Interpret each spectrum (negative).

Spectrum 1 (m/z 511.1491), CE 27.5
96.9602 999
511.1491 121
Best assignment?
No confident match or formula.

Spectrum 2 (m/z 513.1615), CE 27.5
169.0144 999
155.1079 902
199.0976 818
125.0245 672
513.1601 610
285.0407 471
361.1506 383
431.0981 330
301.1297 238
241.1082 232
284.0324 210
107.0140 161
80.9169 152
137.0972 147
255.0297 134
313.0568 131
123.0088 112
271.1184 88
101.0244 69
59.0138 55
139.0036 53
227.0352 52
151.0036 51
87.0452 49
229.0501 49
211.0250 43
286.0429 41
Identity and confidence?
Fragment formulas: 199.0976 C10H15O4-, 169.0144 C7H5O5-, 155.1079 C9H15O2-, 125.0245 C6H5O3-. Ion C23H29O13-, likely [M-H]- of C23H30O13; structure open. Estimated probability 0.97.

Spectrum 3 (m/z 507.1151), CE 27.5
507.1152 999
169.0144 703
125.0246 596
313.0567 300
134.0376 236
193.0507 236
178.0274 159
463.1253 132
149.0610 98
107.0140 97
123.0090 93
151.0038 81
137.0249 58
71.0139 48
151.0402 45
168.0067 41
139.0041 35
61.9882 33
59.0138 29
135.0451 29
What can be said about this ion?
Main product ions: 313.0567 C13H13O9-, 169.0144 C7H5O5-, 125.0246 C6H5O3-. Ion formula C23H23O13-; adduct and structure open. Estimated probability 1.00.

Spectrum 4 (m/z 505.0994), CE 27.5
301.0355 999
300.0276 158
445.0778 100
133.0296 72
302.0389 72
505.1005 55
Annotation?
Main product ions: 445.0778 C21H17O11-, 301.0355 C15H9O7-, 133.0296 C8H5O2-. Ion C23H21O13-, likely [M-H]- of C23H22O13; structure open. Estimated probability 0.99.
Candidates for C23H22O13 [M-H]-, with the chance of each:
CC(=O)OC1C(Oc2cc3oc(-c4ccc(O)c(O)c4)cc(=O)c3c(O)c2O)OC(CO)C(O)C1O (in silico), p=9%
CC(=O)OC1C(Oc2cc(O)c3c(=O)cc(-c4ccc(O)c(O)c4)oc3c2O)OC(CO)C(O)C1O (in silico), p=4%
not listed, p=87%

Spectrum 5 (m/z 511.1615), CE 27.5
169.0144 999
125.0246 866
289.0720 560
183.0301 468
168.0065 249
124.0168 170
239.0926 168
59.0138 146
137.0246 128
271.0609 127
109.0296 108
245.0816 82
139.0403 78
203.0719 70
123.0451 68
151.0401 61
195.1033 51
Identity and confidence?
Fragment formulas: 289.0720 C15H13O6-, 239.0926 C12H15O5-, 183.0301 C8H7O5-, 169.0144 C7H5O5-, 125.0246 C6H5O3-, 59.0138 C2H3O2-. Tentative composition C27H27O10-. Estimated probability 0.83.

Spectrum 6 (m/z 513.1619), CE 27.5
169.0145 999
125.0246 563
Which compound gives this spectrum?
Fragment formulas: 169.0145 C7H5O5-, 125.0246 C6H5O3-. Ion C23H29O13-, likely [M-H]- of C23H30O13; structure open. Estimated probability 0.99.

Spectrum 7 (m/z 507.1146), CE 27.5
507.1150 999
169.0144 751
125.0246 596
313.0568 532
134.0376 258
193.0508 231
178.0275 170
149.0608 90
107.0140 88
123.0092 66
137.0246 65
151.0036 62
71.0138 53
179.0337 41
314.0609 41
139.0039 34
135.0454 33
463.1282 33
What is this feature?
Fragment formulas: 313.0568 C13H13O9-, 169.0144 C7H5O5-, 125.0246 C6H5O3-. Ion formula C23H23O13-; adduct and structure open. Estimated probability 1.00.

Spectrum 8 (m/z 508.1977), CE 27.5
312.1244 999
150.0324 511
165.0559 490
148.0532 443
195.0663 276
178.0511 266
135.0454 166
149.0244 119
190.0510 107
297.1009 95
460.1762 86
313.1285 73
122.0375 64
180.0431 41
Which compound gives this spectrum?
Fragment formulas: 312.1244 C18H18NO4-, 165.0559 C9H9O3-. Ion formula C28H30NO8-; adduct and structure open. Estimated probability 1.00.

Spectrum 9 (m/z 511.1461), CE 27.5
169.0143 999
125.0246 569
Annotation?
Main product ions: 169.0143 C7H5O5-, 125.0246 C6H5O3-. Ion C23H27O13-, likely [M-H]- of C23H28O13; structure open. Estimated probability 0.99.

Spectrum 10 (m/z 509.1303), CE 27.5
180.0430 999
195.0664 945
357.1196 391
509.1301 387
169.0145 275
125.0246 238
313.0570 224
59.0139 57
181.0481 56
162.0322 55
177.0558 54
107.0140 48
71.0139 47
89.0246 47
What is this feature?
Main product ions: 357.1196 C16H21O9-, 313.0570 C13H13O9-, 195.0664 C10H11O4-, 169.0145 C7H5O5-, 125.0246 C6H5O3-, 59.0139 C2H3O2-. Ion formula C23H25O13-; adduct and structure open. Estimated probability 1.00.

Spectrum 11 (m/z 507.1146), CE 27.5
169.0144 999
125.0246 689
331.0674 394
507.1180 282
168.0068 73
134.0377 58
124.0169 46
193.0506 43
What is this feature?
Peaks explained: 169.0144 C7H5O5-, 125.0246 C6H5O3-. Ion C23H23O13-, likely [M-H]- of C23H24O13; structure open. Estimated probability 0.98.

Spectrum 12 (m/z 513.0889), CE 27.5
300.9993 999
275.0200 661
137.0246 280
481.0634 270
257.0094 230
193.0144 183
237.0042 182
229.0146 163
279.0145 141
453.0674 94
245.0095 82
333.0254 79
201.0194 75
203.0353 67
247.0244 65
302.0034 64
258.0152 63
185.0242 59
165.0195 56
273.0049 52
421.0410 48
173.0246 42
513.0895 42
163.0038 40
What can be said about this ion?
Fragments: 481.0634 C20H17O14-, 275.0200 C13H7O7-, 137.0246 C7H5O3-. Ion C21H21O15-, likely [M-H]- of C21H22O15; structure open. Class: Tannins. Estimated probability 1.00.

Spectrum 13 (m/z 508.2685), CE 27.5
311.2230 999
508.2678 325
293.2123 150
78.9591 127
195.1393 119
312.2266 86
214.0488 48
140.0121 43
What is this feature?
Unknown.

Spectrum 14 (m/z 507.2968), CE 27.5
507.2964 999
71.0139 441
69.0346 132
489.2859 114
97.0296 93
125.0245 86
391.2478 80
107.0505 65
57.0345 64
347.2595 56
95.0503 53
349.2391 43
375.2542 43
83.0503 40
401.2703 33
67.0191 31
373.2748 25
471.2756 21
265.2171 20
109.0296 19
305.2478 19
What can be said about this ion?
Ion C28H43O8-, likely [M-H]- of C28H44O8; structure open. Estimated probability 0.97.

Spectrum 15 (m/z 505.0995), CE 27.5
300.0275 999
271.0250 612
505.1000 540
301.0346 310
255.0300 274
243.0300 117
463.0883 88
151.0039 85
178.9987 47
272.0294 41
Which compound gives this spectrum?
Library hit: Quercetin-3-O-glucosyl-6''-acetate; C23H22O13; [M-H]-; CC(=O)OCC1OC(Oc2c(-c3ccc(O)c(O)c3)oc3cc(O)cc(O)c3c2=O)C(O)C(O)C1O. Isomers are not excluded.

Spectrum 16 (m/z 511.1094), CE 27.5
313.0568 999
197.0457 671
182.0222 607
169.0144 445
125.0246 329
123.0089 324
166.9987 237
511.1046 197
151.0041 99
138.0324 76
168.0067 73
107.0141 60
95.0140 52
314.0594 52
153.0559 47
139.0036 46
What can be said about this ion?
Assigned ions: 313.0568 C13H13O9-, 197.0457 C9H9O5-, 169.0144 C7H5O5-, 153.0559 C8H9O3-, 125.0246 C6H5O3-, 95.0140 C5H3O2-. Ion formula C22H23O14-; adduct and structure open. Class: Tannins. Estimated probability 1.00.

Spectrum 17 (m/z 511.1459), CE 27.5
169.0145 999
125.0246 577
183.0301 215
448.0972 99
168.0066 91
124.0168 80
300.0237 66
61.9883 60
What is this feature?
Peaks explained: 183.0301 C8H7O5-, 169.0145 C7H5O5-, 125.0246 C6H5O3-. Ion C23H27O13-, likely [M-H]- of C23H28O13; structure open. Estimated probability 0.98.

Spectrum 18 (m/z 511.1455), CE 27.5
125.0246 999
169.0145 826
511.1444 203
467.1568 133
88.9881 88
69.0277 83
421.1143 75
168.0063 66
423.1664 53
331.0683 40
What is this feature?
Main product ions: 169.0145 C7H5O5-, 125.0246 C6H5O3-. Ion C23H27O13-, likely [M-H]- of C23H28O13; structure open. Estimated probability 0.97.

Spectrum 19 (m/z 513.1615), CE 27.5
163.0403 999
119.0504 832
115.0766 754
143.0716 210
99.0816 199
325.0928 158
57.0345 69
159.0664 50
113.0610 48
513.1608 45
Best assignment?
Assigned ions: 163.0403 C9H7O3-, 143.0716 C7H11O3-, 119.0504 C8H7O-, 115.0766 C6H11O2-. Ion C23H29O13-, likely [M-H]- of C23H30O13; structure open. Estimated probability 0.99.

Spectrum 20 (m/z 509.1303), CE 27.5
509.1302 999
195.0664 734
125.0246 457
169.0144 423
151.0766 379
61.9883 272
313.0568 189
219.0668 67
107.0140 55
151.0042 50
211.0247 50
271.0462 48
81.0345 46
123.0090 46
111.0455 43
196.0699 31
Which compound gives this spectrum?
Peaks explained: 313.0568 C13H13O9-, 219.0668 C12H11O4-, 195.0664 C10H11O4-, 169.0144 C7H5O5-, 151.0766 C9H11O2-, 125.0246 C6H5O3-. Ion formula C23H25O13-; adduct and structure open. Estimated probability 1.00.

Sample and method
Source given for the study: Persicaria chinensis
MS platform: Q Exactive
Study: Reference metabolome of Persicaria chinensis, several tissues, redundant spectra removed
